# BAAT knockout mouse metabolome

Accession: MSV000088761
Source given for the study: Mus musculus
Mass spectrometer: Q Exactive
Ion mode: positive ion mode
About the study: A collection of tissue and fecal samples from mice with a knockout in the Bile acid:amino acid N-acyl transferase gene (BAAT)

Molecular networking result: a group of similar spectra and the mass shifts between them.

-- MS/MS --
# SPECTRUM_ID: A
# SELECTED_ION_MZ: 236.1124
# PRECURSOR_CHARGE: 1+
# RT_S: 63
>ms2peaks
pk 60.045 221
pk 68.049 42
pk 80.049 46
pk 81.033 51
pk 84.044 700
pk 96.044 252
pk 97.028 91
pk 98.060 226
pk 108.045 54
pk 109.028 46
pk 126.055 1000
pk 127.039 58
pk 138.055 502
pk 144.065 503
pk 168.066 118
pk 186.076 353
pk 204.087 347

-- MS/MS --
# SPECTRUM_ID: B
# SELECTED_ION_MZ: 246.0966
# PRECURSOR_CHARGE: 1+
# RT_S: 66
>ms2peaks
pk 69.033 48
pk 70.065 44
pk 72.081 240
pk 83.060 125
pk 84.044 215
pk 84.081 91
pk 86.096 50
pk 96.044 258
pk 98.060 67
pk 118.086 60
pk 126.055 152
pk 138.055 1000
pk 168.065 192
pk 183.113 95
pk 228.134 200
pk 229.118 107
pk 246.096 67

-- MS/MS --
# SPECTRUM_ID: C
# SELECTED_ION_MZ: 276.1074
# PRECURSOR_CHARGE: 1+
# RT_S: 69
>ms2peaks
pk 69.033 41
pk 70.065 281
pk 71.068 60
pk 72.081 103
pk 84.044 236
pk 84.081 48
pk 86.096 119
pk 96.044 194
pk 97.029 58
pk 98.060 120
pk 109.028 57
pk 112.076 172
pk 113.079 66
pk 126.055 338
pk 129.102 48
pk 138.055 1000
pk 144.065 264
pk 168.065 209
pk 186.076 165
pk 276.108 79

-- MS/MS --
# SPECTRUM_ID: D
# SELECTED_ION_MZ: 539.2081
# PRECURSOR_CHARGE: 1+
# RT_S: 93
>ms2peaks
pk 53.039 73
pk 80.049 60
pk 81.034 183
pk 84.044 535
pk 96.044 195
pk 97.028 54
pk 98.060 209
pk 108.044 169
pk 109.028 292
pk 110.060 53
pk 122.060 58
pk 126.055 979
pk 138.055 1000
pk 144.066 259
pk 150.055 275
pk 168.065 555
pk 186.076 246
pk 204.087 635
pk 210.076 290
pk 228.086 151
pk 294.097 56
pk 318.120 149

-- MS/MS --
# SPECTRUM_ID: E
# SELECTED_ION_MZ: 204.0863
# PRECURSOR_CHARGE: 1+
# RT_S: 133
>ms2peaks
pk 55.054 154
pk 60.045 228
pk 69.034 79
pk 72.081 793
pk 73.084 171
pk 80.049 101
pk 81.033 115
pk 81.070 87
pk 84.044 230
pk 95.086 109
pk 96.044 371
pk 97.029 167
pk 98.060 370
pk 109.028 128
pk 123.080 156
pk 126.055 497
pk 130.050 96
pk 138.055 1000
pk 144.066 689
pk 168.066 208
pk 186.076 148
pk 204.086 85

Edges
A to D: +303.096, +C12H17NO8
A to C: +39.995, +C2O
E to A: +32.026, +CH4O
B to C: +30.011, +CH2O

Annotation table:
D: [M+H]+ of C21H34N2O14. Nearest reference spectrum (NAG)(DAM)-None, CC(=O)NC1C(OC2C(COC(C)=O)OC(O)C(NC(C)=O)C2OC(C)C(=O)O)OC(CO)C(O)C1O; the fit is partial, so an isomer is as likely. Belongs to Organic oxygen compounds > Organooxygen compounds.
A: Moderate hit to Methyl 2-acetamido-2-deoxy-beta-D-glucopyranoside, COC1OC(CO)C(O)C(O)C1NC(C)=O; C9H17NO6 as [M+H]+. The formula is firmer than the structure. Class: Organic oxygen compounds > Organooxygen compounds.
C: Fragment formulas: 138.055 C7H8NO2+, 126.055 C6H8NO2+, 70.065 C4H8N+. Composition C11H18NO7+; not identified further. Likely class: Organooxygen compounds. Confidence 0.98.
E: Assigned ions: 138.055 C7H8NO2+, 72.081 C4H10N+. Composition C8H14NO5+; not identified further. Confidence 1.00.
B: Peaks explained: 168.065 C8H10NO3+, 138.055 C7H8NO2+, 126.055 C6H8NO2+, 96.044 C5H6NO+, 84.044 C4H6NO+, 72.081 C4H10N+. Tentative composition C10H16NO6+. Confidence 0.89.
